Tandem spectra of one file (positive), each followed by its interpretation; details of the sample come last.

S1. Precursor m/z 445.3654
strong (>30%): 165.091 [C10H13O2+] 427.355 [C29H47O2+ loss of H2O]
medium (5-30%): 149.097 [C10H13O+] 163.110 [C11H15O+] 205.123 [C13H17O2+] 231.136 [C15H19O2+] 427.296 428.352 443.298 445.359
Best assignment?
Ion formula C29H49O3+; adduct and structure open. Likely class: Prenol lipids. RT 10.0 min.
Structure candidates for C29H48O3 [M+H]+, most likely first: Cc1c(C)c2c(c(C)c1O)CCC(C)(CCCC(C)CCCC(C)CCCC(C)C=O)O2 (in silico) (0.09); CC(C)=CCCC(C)CCCC(C)CCCC(C)(O)CCC1=C(C)C(=O)C(C)=C(C)C1=O (0.03); other (0.88)

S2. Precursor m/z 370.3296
strong (>30%): 86.098 132.100 [C6H14NO2+] 370.333 [precursor]
medium (5-30%): 81.068 [C6H9+] 109.101 [C8H13+] 133.120 137.129 203.188 229.198 287.247
Which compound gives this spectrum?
Ion formula C22H44NO3+; adduct and structure open. RT 10.2 min.

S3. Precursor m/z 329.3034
strong (>30%): 121.100 [C9H13+] 311.295 [C20H39O2+ loss of H2O] 312.298
medium (5-30%): 111.114 135.119 161.131 [C12H17+ loss of C8H24O3] 247.241 [C18H31+ loss of C2H10O3] 248.233 265.250 [C18H33O+ loss of C2H8O2] 266.254
Best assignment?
Ion C20H41O3+, likely [M+H]+ of C20H40O3; structure open. Likely class: Fatty Acyls. RT 10.3 min.
Structure candidates for C20H40O3 [M+H]+, most likely first: ethyl 12-hydroxyoctadecanoate, CCCCCCC(O)CCCCCCCCCCC(=O)OCC (0.09); ethyl 10-hydroxyoctadecanoate, CCCCCCCCC(O)CCCCCCCCC(=O)OCC (0.07); ethyl 9-hydroxyoctadecanoate, CCCCCCCCCC(O)CCCCCCCC(=O)OCC (0.06); other (0.78)

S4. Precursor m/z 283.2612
strong (>30%): 247.245 265.250 [C18H33O+ loss of H2O] 283.261 [precursor]
medium (5-30%): 81.071 [C6H9+] 97.103 121.100 [C9H13+ loss of C9H22O2] 139.110 [C9H15O+ loss of C9H20O] 163.145 209.196 227.197 [C14H27O2+ loss of C4H8]
Identity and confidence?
Ion formula C18H35O2+; adduct and structure open. RT 10.5 min.

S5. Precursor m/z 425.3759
strong (>30%): 425.375 [precursor]
medium (5-30%): 95.086 [C7H11+] 109.102 [C8H13+] 121.104 123.117 [C9H15+] 135.116 [C10H15+] 137.133 [C10H17+] 149.133 [C11H17+] 177.159 407.368 [C30H47+ loss of H2O]
What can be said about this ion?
Ion formula C30H49O+; adduct and structure open. RT 10.9 min.

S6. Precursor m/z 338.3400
strong (>30%): 338.340 [precursor]
medium (5-30%): 97.102 [C7H13+] 321.311 [C22H41O+ loss of NH3]
weak (<5%): 83.087 111.116 [C8H15+] 114.092 [C6H12NO+] 128.106 [C7H14NO+] 163.145 170.152 [C10H20NO+ loss of C12H24] 303.305 [C22H39+ loss of H2O + NH3]
Which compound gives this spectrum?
Ion formula C22H44NO+; adduct and structure open. Likely class: Fatty Acyls. RT 11.5 min.

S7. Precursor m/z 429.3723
strong (>30%): 165.090 [C10H13O2+] 429.374 [precursor]
medium (5-30%): 90.980 149.095 [C10H13O+] 159.117 [C12H15+] 177.090 [C11H13O2+] 191.102 219.135 [C14H19O2+] 275.198 [C18H27O2+ loss of C11H22] 427.300
Best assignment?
Ion formula C29H49O2+; adduct and structure open. RT 13.5 min.

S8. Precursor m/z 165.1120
strong (>30%): 124.087 [C6H10N3+ loss of C2H3N] 165.113 [precursor]
medium (5-30%): 83.064 118.965 125.080 [C5H9N4+ loss of C3H4] 125.111 137.078 138.065 148.087 [C8H10N3+ loss of NH3]
weak (<5%): 110.072 [C5H8N3+ loss of C3H5N]
Which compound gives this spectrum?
Ion formula C8H13N4+; adduct and structure open. RT 14.6 min.

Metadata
Organism: Mus musculus
MS platform: maXis
Sample: method: reverse phase C18, ESI positive, maXis Impact HD; treatment: high-fat diet; strain: FVB; material: feces; genotype: Iga knockout; antibiotics: none; extract: ethanol-water (9:1); time: 5 months; health: FVB, NASH driven HCC, no IgA
Project: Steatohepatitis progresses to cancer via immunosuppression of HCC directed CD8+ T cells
